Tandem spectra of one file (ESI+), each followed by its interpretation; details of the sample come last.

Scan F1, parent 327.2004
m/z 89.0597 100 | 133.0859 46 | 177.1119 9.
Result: heptaethylene glycol, OCCOCCOCCOCCOCCOCCOCCO; C14H30O8, [M+H]+. No standard was run. Class: Organooxygen compounds. Estimated probability 0.98. tR 394 s.
Structure candidates for C14H30O8 [M+H]+, most likely first: heptaethylene glycol, OCCOCCOCCOCCOCCOCCOCCO 0.98; none of these 0.02
Annotated peaks: 177.1119 = C8H17O4+ from *CCOCCOCCOCCO; 133.0859 = C6H13O3+ from *CCOCCOCCO; 89.0597 = C4H9O2+ from *CCOCCO

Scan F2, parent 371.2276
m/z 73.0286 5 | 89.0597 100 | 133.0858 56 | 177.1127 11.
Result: Octaethylene glycol, OCCOCCOCCOCCOCCOCCOCCOCCO; C16H34O9, [M+H]+. No standard was run. Class: Organooxygen compounds. Estimated probability 0.91. tR 427 s.
Structure candidates for C16H34O9 [M+H]+, most likely first: Octaethylene glycol, OCCOCCOCCOCCOCCOCCOCCOCCO 0.91; none of these 0.09
Annotated peaks: 177.1127 = C8H17O4+ from *CCOCCOCCOCCO; 133.0858 = C6H13O3+ from *CCOCCOCCO; 89.0597 = C4H9O2+ from *CCOCCO; 73.0286 = C3H5O2+

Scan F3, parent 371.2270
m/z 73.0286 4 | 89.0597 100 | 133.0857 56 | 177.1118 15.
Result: Octaethylene glycol, OCCOCCOCCOCCOCCOCCOCCOCCO; C16H34O9, [M+H]+. No standard was run. Class: Organooxygen compounds. Estimated probability 0.92. tR 396 s.
Structure candidates for C16H34O9 [M+H]+, most likely first: Octaethylene glycol, OCCOCCOCCOCCOCCOCCOCCOCCO 0.92; none of these 0.08
Annotated peaks: 177.1118 = C8H17O4+ from *CCOCCOCCOCCO; 133.0857 = C6H13O3+ from *CCOCCOCCO; 89.0597 = C4H9O2+ from *CCOCCO; 73.0286 = C3H5O2+

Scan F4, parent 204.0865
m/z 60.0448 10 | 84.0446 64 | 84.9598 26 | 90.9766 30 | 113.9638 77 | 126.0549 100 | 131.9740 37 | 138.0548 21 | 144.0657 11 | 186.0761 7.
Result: Composition C8H14NO5+; not identified further. Estimated probability 0.98. tR 391 s.
Structure candidates, most likely first: N-acetylglucosamine, CC(=O)NC1C(O)OC(CO)C(O)C1O as [M+H-H2O]+ 0.30; CC(=O)NC1C2OCC(O2)C(O)C1O as [M+H]+ 0.05; CC1=NC2C(O1)OC(CO)C(O)C2O as [M+H]+ 0.04; none of these 0.61
Annotated peaks: 186.0761 = C8H12NO4+ loss of H2O; 144.0657 = C6H10NO3+ loss of C2H4O2; 138.0548 = C7H8NO2+ loss of CH6O3; 126.0549 = C6H8NO2+ loss of C2H6O3; 84.0446 = C4H6NO+; 60.0448 = C2H6NO+

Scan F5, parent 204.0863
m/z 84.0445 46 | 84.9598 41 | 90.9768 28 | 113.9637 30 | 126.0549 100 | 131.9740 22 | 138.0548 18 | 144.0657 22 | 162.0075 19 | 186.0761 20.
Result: Composition C8H14NO5+; not identified further. Estimated probability 1.00. tR 327 s.
Structure candidates for C8H15NO6 [M+H-H2O]+, most likely first: N-acetylglucosamine, CC(=O)NC1C(O)OC(CO)C(O)C1O 0.15; none of these 0.85
Annotated peaks: 186.0761 = C8H12NO4+ loss of H2O; 144.0657 = C6H10NO3+ loss of C2H4O2; 138.0548 = C7H8NO2+ loss of CH6O3; 126.0549 = C6H8NO2+ loss of C2H6O3; 84.0445 = C4H6NO+

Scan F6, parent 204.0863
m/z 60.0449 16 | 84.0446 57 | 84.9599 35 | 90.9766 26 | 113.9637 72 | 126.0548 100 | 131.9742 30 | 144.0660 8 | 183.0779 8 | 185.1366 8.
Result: Composition C8H14NO5+; not identified further. Estimated probability 1.00. tR 360 s.
Annotated peaks: 144.0660 = C6H10NO3+ loss of C2H4O2; 126.0548 = C6H8NO2+ loss of C2H6O3; 84.0446 = C4H6NO+; 60.0449 = C2H6NO+

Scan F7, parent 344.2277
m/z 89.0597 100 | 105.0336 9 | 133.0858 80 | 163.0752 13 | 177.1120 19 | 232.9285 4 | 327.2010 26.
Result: heptaethylene glycol, OCCOCCOCCOCCOCCOCCOCCO; C14H30O8, [M+NH4]+. No standard was run. Class: Organooxygen compounds. Estimated probability 0.95. tR 433 s.
Structure candidates for C14H30O8 [M+NH4]+, most likely first: heptaethylene glycol, OCCOCCOCCOCCOCCOCCOCCO 0.95; none of these 0.05
Annotated peaks: 327.2010 = C14H31O8+ loss of NH3; 177.1120 = C8H17O4+ from *CCOCCOCCOCCO; 163.0752 = C10H11O2+; 133.0858 = C6H13O3+ from *CCOCCOCCO; 105.0336 = C7H5O+; 89.0597 = C4H9O2+ from *CCOCCO

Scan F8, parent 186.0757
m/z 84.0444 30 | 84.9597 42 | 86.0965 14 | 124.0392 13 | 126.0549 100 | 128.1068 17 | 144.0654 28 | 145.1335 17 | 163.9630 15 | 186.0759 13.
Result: Composition C8H12NO4+; not identified further. Estimated probability 1.00. tR 451 s.
Structure candidates for C8H13NO5 [M+H-H2O]+, most likely first: CC(=O)NC1C2OCC(O2)C(O)C1O 0.16; none of these 0.84
Annotated peaks: 186.0759 = precursor; 144.0654 = C6H10NO3+ loss of C2H2O; 126.0549 = C6H8NO2+ loss of C2H4O2; 124.0392 = C6H6NO2+ loss of C2H6O2; 86.0965 = C5H12N+ loss of C3O4; 84.0444 = C4H6NO+

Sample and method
Instrument: Q Exactive
Study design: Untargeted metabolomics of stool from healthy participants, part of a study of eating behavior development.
Method: C18 RP-UHPLC, Q Exactive, positive mode
Run type: blank
Dataset: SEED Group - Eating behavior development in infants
Keywords: Metabolomics
